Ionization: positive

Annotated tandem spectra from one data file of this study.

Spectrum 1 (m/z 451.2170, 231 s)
111.044 23 C6H7O2+
155.070 53 C8H11O3+
173.081 59 C8H13O4+
217.107 100 C10H17O5+
261.133 14 C12H21O6+
433.207 70 C20H33O10+ loss of H2O
What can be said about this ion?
Ion C20H35O11+, likely [M+H]+ of C20H34O11; structure open. Likely class: Carboxylic acids and derivatives. (p = 0.97).
Possible structures for C20H34O11 [M+H]+ (probability): 8% O=C(O)CCCCC(=O)OCCOCCOC(=O)CCCCC(=O)OCCOCCO (in silico) | 6% O=C(CCCCC(=O)OCCOCCOC(=O)CCCCC(=O)OCCO)OCCO (in silico) | 86% not listed

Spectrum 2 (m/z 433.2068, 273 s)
55.054 2
83.049 7 C5H7O+
101.060 2
111.044 13 C6H7O2+
113.060 2
127.075 4 C7H11O2+
129.055 2
155.070 67 C8H11O3+
173.081 13 C8H13O4+
217.107 11 C10H17O5+
261.133 2
345.155 2
389.181 11 C18H29O9+ loss of C2H4O
433.207 100 C20H33O10+ (precursor)
What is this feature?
The ion is C20H33O10+. Likely class: Carboxylic acids and derivatives. (p = 0.94)

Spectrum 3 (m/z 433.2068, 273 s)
83.049 5 C5H7O+
111.044 10 C6H7O2+
155.070 57 C8H11O3+
173.081 11 C8H13O4+
217.107 9 C10H17O5+
389.180 9 C18H29O9+ loss of C2H4O
433.207 100 C20H33O10+ (precursor)
Identity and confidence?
The ion is C20H33O10+. Likely class: Carboxylic acids and derivatives. (p = 0.94)

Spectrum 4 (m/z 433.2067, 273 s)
55.054 2
83.049 8 C5H7O+
101.060 2
111.044 13 C6H7O2+
113.060 2
127.075 4 C7H11O2+
129.055 2
155.070 69 C8H11O3+
173.081 14 C8H13O4+
217.107 11 C10H17O5+
261.133 2
345.154 2
389.180 11 C18H29O9+ loss of C2H4O
433.207 100 C20H33O10+ (precursor)
What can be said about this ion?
The ion is C20H33O10+. Likely class: Carboxylic acids and derivatives. (p = 0.94)

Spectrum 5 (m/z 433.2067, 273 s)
83.049 6 C5H7O+
111.044 11 C6H7O2+
155.070 63 C8H11O3+
173.081 12 C8H13O4+
217.107 10 C10H17O5+
389.180 10 C18H29O9+ loss of C2H4O
433.207 100 C20H33O10+ (precursor)
Annotation?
The ion is C20H33O10+. Likely class: Carboxylic acids and derivatives. (p = 0.94)

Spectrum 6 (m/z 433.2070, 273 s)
55.054 2
83.049 7 C5H7O+
101.060 2
111.044 13 C6H7O2+
113.060 2
127.076 4 C7H11O2+
129.055 3
155.070 71 C8H11O3+
173.081 14 C8H13O4+
217.107 12 C10H17O5+
261.134 2
345.155 2
389.181 11 C18H29O9+ loss of C2H4O
433.207 100 C20H33O10+ (precursor)
What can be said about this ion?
The ion is C20H33O10+. Likely class: Carboxylic acids and derivatives. (p = 0.94)

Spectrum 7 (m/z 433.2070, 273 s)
83.049 6 C5H7O+
111.044 11 C6H7O2+
127.076 3 C7H11O2+
155.070 61 C8H11O3+
173.081 12 C8H13O4+
217.107 10 C10H17O5+
389.181 10 C18H29O9+ loss of C2H4O
433.207 100 C20H33O10+ (precursor)
What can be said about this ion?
The ion is C20H33O10+. Likely class: Carboxylic acids and derivatives. (p = 0.94)

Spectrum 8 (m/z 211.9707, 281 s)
104.049 7 C7H6N+
105.057 4 C7H7N+•
122.060 2
183.976 31 C7H7BrN+ loss of CO
211.971 100 C8H7BrNO+ (precursor)
Annotation?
The ion is C8H7BrNO+. (p = 0.99).
Possible structures for C8H6BrNO [M+H]+ (probability): 4% 4-bromo-1,3-dihydroindol-2-one, O=C1Cc2c(Br)cccc2N1 | 4% 5-Bromooxindole, O=C1Cc2cc(Br)ccc2N1 | 3% 7-bromo-1,3-dihydroindol-2-one, O=C1Cc2cccc(Br)c2N1 | 89% not listed

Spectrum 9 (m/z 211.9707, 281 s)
104.049 9 C7H6N+
105.057 5 C7H7N+•
183.976 30 C7H7BrN+ loss of CO
211.971 100 C8H7BrNO+ (precursor)
Annotation?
The ion is C8H7BrNO+. (p = 0.99).
Possible structures for C8H6BrNO [M+H]+ (probability): 4% 4-bromo-1,3-dihydroindol-2-one, O=C1Cc2c(Br)cccc2N1 | 4% 5-Bromooxindole, O=C1Cc2cc(Br)ccc2N1 | 3% 7-bromo-1,3-dihydroindol-2-one, O=C1Cc2cccc(Br)c2N1 | 89% not listed

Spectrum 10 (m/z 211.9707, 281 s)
104.050 8 C7H6N+
105.057 5 C7H7N+•
183.976 30 C7H7BrN+ loss of CO
211.971 100 C8H7BrNO+ (precursor)
What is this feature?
The ion is C8H7BrNO+. (p = 0.99).
Possible structures for C8H6BrNO [M+H]+ (probability): 4% 4-bromo-1,3-dihydroindol-2-one, O=C1Cc2c(Br)cccc2N1 | 4% 5-Bromooxindole, O=C1Cc2cc(Br)ccc2N1 | 3% 7-bromo-1,3-dihydroindol-2-one, O=C1Cc2cccc(Br)c2N1 | 89% not listed

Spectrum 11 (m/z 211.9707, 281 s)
104.049 9 C7H6N+
105.057 6 C7H7N+•
122.060 2
183.976 31 C7H7BrN+ loss of CO
211.971 100 C8H7BrNO+ (precursor)
Which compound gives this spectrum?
The ion is C8H7BrNO+. (p = 0.99).
Possible structures for C8H6BrNO [M+H]+ (probability): 4% 4-bromo-1,3-dihydroindol-2-one, O=C1Cc2c(Br)cccc2N1 | 4% 5-Bromooxindole, O=C1Cc2cc(Br)ccc2N1 | 3% 7-bromo-1,3-dihydroindol-2-one, O=C1Cc2cccc(Br)c2N1 | 89% not listed

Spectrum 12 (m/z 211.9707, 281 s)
104.049 8 C7H6N+
105.057 6 C7H7N+•
183.976 30 C7H7BrN+ loss of CO
211.971 100 C8H7BrNO+ (precursor)
What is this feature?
The ion is C8H7BrNO+. (p = 0.99).
Possible structures for C8H6BrNO [M+H]+ (probability): 4% 4-bromo-1,3-dihydroindol-2-one, O=C1Cc2c(Br)cccc2N1 | 4% 5-Bromooxindole, O=C1Cc2cc(Br)ccc2N1 | 3% 7-bromo-1,3-dihydroindol-2-one, O=C1Cc2cccc(Br)c2N1 | 89% not listed

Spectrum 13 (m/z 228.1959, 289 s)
95.086 100 C7H11+
109.101 73 C8H13+
175.148 100 C13H19+ loss of 2 H2O + NH3
Which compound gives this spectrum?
The ion is C13H26NO2+. (p = 1.00)

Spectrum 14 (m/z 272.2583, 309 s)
60.045 5 C2H6NO+
242.248 19 C15H32NO+ loss of CH2O
254.248 16 C16H32NO+ loss of H2O
272.259 100 C16H34NO2+ (precursor)
Identity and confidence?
The ion is C16H34NO2+. (p = 1.00)

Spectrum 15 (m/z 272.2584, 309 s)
60.045 5 C2H6NO+
226.253 5 C15H32N+ loss of CH2O2
242.248 17 C15H32NO+ loss of CH2O
254.248 14 C16H32NO+ loss of H2O
272.259 100 C16H34NO2+ (precursor)
Which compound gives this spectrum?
Ion C16H34NO2+, likely [M+H]+ of C16H33NO2; structure open. (p = 0.91)

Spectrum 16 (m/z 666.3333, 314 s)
83.049 5 C5H7O+
111.044 12 C6H7O2+
127.075 3
155.070 69 C8H11O3+
173.081 16 C8H13O4+
217.107 17 C10H17O5+
605.280 7 C28H45O14+ loss of C2H7NO
649.307 100 C30H49O15+ loss of NH3
666.333 75 C30H52NO15+ (precursor)
Best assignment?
Ion C30H52NO15+, likely [M+NH4]+ of C30H48O15; structure open. Likely class: Carboxylic acids and derivatives. (p = 0.93).
Possible structures for C30H48O15 [M+NH4]+ (probability): 21% O=C1CCCCC(=O)OCCOCCOC(=O)CCCCC(=O)OCCOCCOC(=O)CCCCC(=O)OCCOCCO1 (in silico) | 79% not listed

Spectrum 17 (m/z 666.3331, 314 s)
83.049 5 C5H7O+
111.044 14 C6H7O2+
127.075 3
129.055 3
155.070 77 C8H11O3+
173.081 17 C8H13O4+
217.107 19 C10H17O5+
433.207 3
605.280 7 C28H45O14+ loss of C2H7NO
649.307 100 C30H49O15+ loss of NH3
666.333 73 C30H52NO15+ (precursor)
What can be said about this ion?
Ion C30H52NO15+, likely [M+NH4]+ of C30H48O15; structure open. (p = 0.93).
Possible structures for C30H48O15 [M+NH4]+ (probability): 21% O=C1CCCCC(=O)OCCOCCOC(=O)CCCCC(=O)OCCOCCOC(=O)CCCCC(=O)OCCOCCO1 (in silico) | 79% not listed

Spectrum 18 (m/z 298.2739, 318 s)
60.045 5 C2H6NO+
69.070 4 C5H9+
72.044 3 C3H6NO+
81.070 4 C6H9+
83.085 4 C6H11+
95.086 4 C7H11+
268.263 7 C17H34NO+ loss of CH2O
280.263 10 C18H34NO+ loss of H2O
298.274 100 C18H36NO2+ (precursor)
Which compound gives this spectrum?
The ion is C18H36NO2+. (p = 1.00)
